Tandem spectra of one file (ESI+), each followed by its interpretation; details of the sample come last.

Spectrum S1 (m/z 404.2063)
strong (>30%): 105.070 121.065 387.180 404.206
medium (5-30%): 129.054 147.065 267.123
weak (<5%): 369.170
C22H30NO6+; most likely C22H26O6 as [M+NH4]+. No structure assigned. Retention time: 0.5 min.
Ranked candidates for C22H26O6 [M+NH4]+: Cc1ccc(C2OC3COC(c4ccc(C)cc4)OC3C(C(O)CO)O2)cc1 (0.47); Cc1cccc(C2OC3COC(c4cccc(C)c4)OC3C(C(O)CO)O2)c1 (0.06); Cc1ccccc1C1OC2COC(c3ccccc3C)OC2C(C(O)CO)O1 (0.05); Cc1ccc(C2OCC(C3OC(c4ccc(C)cc4)OC3C(O)CO)O2)cc1 (0.04); not listed (0.38)
Peak assignments: 105.070: C8H9+; 121.065: C8H9O+; 129.054: C6H9O3+; 147.065: C6H11O4+; 267.123: C14H19O5+; 369.170: C22H25O5+ (loss of H2O + NH3); 387.180: C22H27O6+ (loss of NH3); 404.206: precursor

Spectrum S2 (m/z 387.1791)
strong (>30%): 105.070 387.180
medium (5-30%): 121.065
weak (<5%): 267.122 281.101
C22H27O6+; most likely C22H26O6 as [M+H]+. No structure assigned. Retention time: 0.5 min.
Ranked candidates for C22H26O6 [M+H]+: Cc1ccc(C2OC3COC(c4ccc(C)cc4)OC3C(C(O)CO)O2)cc1 (0.51); Cc1ccc(C2OCC(C3OC(c4ccc(C)cc4)OC3C(O)CO)O2)cc1 (0.05); Cc1ccc(C2OCC(C(O)C(O)C3COC(c4ccc(C)cc4)O3)O2)cc1 (0.04); not listed (0.40)
Peak assignments: 105.070: C8H9+; 121.065: C8H9O+; 267.122: C14H19O5+; 281.101: C14H17O6+; 387.180: precursor

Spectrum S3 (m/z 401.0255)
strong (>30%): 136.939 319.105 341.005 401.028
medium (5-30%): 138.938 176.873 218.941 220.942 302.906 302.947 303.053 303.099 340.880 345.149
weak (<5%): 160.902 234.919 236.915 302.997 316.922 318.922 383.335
No annotation. Retention time: 0.5 min.

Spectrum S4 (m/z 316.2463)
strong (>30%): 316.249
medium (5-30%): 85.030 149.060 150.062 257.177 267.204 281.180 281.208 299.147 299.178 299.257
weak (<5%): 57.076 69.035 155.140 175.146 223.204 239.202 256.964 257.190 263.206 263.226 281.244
Unassigned. Retention time: 0.6 min.

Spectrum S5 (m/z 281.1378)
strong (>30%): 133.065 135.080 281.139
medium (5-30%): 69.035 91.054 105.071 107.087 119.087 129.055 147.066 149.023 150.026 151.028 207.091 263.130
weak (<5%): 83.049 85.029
Composition C15H21O5+; not identified further. Retention time: 0.8 min.
Peak assignments: 83.049: C5H7O+; 85.029: C4H5O2+; 91.054: C7H7+; 105.071: C8H9+; 129.055: C6H9O3+; 133.065: C9H9O+; 135.080: C9H11O+; 147.066: C6H11O4+; 149.023: C8H5O3+; 281.139: precursor

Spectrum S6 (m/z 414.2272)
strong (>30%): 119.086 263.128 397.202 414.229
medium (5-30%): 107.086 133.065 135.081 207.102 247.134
C24H32NO5+; most likely C24H28O5 as [M+NH4]+. No structure assigned. Retention time: 0.9 min.
Peak assignments: 107.086: C8H11+; 119.086: C9H11+; 133.065: C9H9O+; 135.081: C9H11O+; 207.102: C12H15O3+; 263.128: C15H19O4+; 397.202: C24H29O5+ (loss of NH3); 414.229: precursor

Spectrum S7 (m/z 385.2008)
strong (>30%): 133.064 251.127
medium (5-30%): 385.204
Composition C23H29O5+; not identified further. Retention time: 0.9 min.
Peak assignments: 133.064: C9H9O+; 251.127: C14H19O4+; 385.204: precursor

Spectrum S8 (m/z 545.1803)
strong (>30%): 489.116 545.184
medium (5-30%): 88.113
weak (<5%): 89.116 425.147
No annotation. Retention time: 1.0 min.

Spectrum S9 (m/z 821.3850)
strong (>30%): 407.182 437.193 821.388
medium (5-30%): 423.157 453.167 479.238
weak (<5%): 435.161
Unknown. Retention time: 1.0 min.

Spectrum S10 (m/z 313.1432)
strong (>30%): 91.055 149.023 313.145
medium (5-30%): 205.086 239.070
Composition C19H21O4+; not identified further. Class: Benzene and substituted derivatives. Retention time: 1.1 min.
Peak assignments: 91.055: C7H7+; 149.023: C8H5O3+; 205.086: C12H13O3+; 239.070: C15H11O3+ (loss of C4H10O); 313.145: precursor

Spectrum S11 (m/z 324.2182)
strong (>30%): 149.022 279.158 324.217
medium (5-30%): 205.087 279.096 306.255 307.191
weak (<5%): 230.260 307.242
Composition C18H30NO4+; not identified further. Retention time: 1.1 min.
Peak assignments: 149.022: C8H5O3+; 279.158: C16H23O4+ (loss of C2H7N); 307.191: C18H27O4+ (loss of NH3); 324.217: precursor

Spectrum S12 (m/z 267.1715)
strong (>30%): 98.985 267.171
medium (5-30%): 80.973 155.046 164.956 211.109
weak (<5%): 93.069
Tributyl phosphate, CCCCOP(=O)(OCCCC)OCCCC; C12H27O4P, [M+H]+. No standard was run. Class: Organic phosphoric acids and derivatives. Retention time: 1.1 min.
Ranked candidates for C12H27O4P [M+H]+: Tributyl phosphate, CCCCOP(=O)(OCCCC)OCCCC (0.91); not listed (0.09)
Peak assignments: 80.973: H2O3P+; 93.069: C7H9+; 98.985: H4O4P+; 155.046: C4H12O4P+; 211.109: C8H20O4P+ (piece *OP(=O)(OCCCC)OCCCC); 267.171: precursor

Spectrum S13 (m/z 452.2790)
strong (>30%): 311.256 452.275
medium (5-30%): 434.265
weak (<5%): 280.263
Fragments are those of a lysophosphatidylethanolamine. Mass fits LPE 16:1, C21H42NO7P, as [M+H]+. The chain is known only by its carbons and double bonds. Retention time: 1.2 min.
Peak assignments: 280.263: C18H34NO+; 311.256: C19H35O3+; 434.265: C21H41NO6P+ (loss of H2O); 452.275: precursor

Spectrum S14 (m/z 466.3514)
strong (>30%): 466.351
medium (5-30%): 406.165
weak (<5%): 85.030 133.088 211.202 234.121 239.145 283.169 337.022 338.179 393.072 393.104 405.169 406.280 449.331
Unknown. Retention time: 1.2 min.

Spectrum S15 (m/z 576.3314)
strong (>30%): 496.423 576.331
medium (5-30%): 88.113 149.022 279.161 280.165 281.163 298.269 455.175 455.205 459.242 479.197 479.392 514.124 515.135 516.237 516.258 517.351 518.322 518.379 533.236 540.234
No confident match or formula. Retention time: 1.5 min.

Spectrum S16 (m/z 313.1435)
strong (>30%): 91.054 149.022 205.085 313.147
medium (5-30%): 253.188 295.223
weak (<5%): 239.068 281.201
No confident match or formula. Retention time: 1.5 min.

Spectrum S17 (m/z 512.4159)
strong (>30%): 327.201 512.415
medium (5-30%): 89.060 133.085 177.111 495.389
C26H58NO8+; most likely C26H54O8 as [M+NH4]+. No structure assigned. Class: Organooxygen compounds. Retention time: 1.6 min.
Ranked candidates for C26H54O8 [M+NH4]+: Dodecylheptaglycol, CCCCCCCCCCCCOCCOCCOCCOCCOCCOCCOCCO (0.18); CCCCCCCCCCC(C)OCCOCCOCCOCCOCCOCCOCCO (in silico) (0.07); CCCCCCCC(CCCC)OCCOCCOCCOCCOCCOCCOCCO (0.06); not listed (0.69)
Peak assignments: 89.060: C4H9O2+; 133.085: C6H13O3+; 327.201: C14H31O8+; 495.389: C26H55O8+ (loss of NH3); 512.415: precursor

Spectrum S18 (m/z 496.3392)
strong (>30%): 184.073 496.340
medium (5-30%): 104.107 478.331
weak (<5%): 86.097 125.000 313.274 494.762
lysophosphatidylcholine; LPC 16:0; C24H50NO7P; [M+H]+. Retention time: 1.6 min.
Peak assignments: 86.097: C5H12N+; 104.107: C5H14NO+; 125.000: C2H6O4P+; 184.073: C5H15NO4P+; 313.274: C19H37O3+; 478.331: C24H49NO6P+ (loss of H2O); 496.340: precursor

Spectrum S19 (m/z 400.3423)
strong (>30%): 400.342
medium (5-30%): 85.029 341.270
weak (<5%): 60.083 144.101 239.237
Composition C23H46NO4+; not identified further. Class: Fatty Acyls. Retention time: 1.7 min.
Peak assignments: 85.029: C4H5O2+; 144.101: C7H14NO2+; 239.237: C16H31O+; 341.270: C20H37O4+ (loss of C3H9N); 400.342: precursor

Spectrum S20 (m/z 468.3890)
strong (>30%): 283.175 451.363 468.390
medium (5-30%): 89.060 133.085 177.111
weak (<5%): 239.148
C24H54NO7+; most likely C24H50O7 as [M+NH4]+. No structure assigned. Class: Organooxygen compounds. Retention time: 1.7 min.
Ranked candidates for C24H50O7 [M+NH4]+: Hexaethylene glycol monododecyl ether, CCCCCCCCCCCCOCCOCCOCCOCCOCCOCCO (0.45); CCCCCCCCCCC(C)OCCOCCOCCOCCOCCOCCO (in silico) (0.04); CCCCCCCC(CCCC)OCCOCCOCCOCCOCCOCCO (0.03); not listed (0.48)
Peak assignments: 239.148: C10H23O6+; 283.175: C12H27O7+; 451.363: C24H51O7+ (loss of NH3); 468.390: precursor

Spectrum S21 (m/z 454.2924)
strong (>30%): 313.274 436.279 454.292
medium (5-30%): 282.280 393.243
Fragments are those of a lysophosphatidylethanolamine. Mass fits LPE 16:0, C21H44NO7P, as [M+H]+. The spectrum gives chain length, not branching or attachment site. Retention time: 1.8 min.
Peak assignments: 282.280: C18H36NO+; 313.274: C19H37O3+; 454.292: precursor

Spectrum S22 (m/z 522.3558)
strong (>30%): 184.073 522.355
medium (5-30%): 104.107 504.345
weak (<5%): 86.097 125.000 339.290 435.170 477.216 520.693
lysophosphatidylcholine; LPC 18:1; C26H52NO7P; [M+H]+. Double-bond position and branching are not determined. Retention time: 1.8 min.
Peak assignments: 104.107: C5H14NO+; 125.000: C2H6O4P+; 184.073: C5H15NO4P+; 339.290: C21H39O3+; 504.345: C26H51NO6P+ (loss of H2O); 522.355: precursor

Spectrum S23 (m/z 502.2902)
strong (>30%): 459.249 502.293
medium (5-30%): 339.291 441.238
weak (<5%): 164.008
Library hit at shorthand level: LPE 18:1 | C23H46NO7P | [M+Na]+. The chain is known only by its carbons and double bonds. (lysophosphatidylethanolamine). Retention time: 1.8 min.
Peak assignments: 164.008: C2H8NNaO4P+; 339.291: C21H39O3+; 441.238: C21H39NaO6P+ (loss of C2H7NO); 459.249: C21H41NaO7P+ (loss of C2H5N); 502.293: precursor

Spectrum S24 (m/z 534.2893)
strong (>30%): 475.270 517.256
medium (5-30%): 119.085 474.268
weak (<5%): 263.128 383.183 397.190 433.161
Unknown. Retention time: 1.9 min.

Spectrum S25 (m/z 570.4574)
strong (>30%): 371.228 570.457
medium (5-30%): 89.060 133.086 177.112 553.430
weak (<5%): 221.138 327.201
C29H64NO9+; most likely C29H60O9 as [M+NH4]+. No structure assigned. Class: Organooxygen compounds. Retention time: 2.0 min.
Ranked candidates for C29H60O9 [M+NH4]+: CCCCCCCCCCCC(C)OCCOCCOCCOCCOCCOCCOCCOCCO (0.23); CCCCCCCCCCCCCOCCOCCOCCOCCOCCOCCOCCOCCO (0.06); CCCCCCC(CCCCCC)OCCOCCOCCOCCOCCOCCOCCOCCO (in silico) (0.03); not listed (0.68)
Peak assignments: 89.060: C4H9O2+; 133.086: C6H13O3+; 177.112: C8H17O4+; 221.138: C10H21O5+; 327.201: C14H31O8+; 371.228: C16H35O9+; 553.430: C29H61O9+ (loss of NH3); 570.457: precursor

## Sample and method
Source: Mus musculus
Sample metadata: material: sciatic nerve; time: 24 weeks of age; treatment: high-fat diet, diet reversed to control; strain: C57BL/6
Project: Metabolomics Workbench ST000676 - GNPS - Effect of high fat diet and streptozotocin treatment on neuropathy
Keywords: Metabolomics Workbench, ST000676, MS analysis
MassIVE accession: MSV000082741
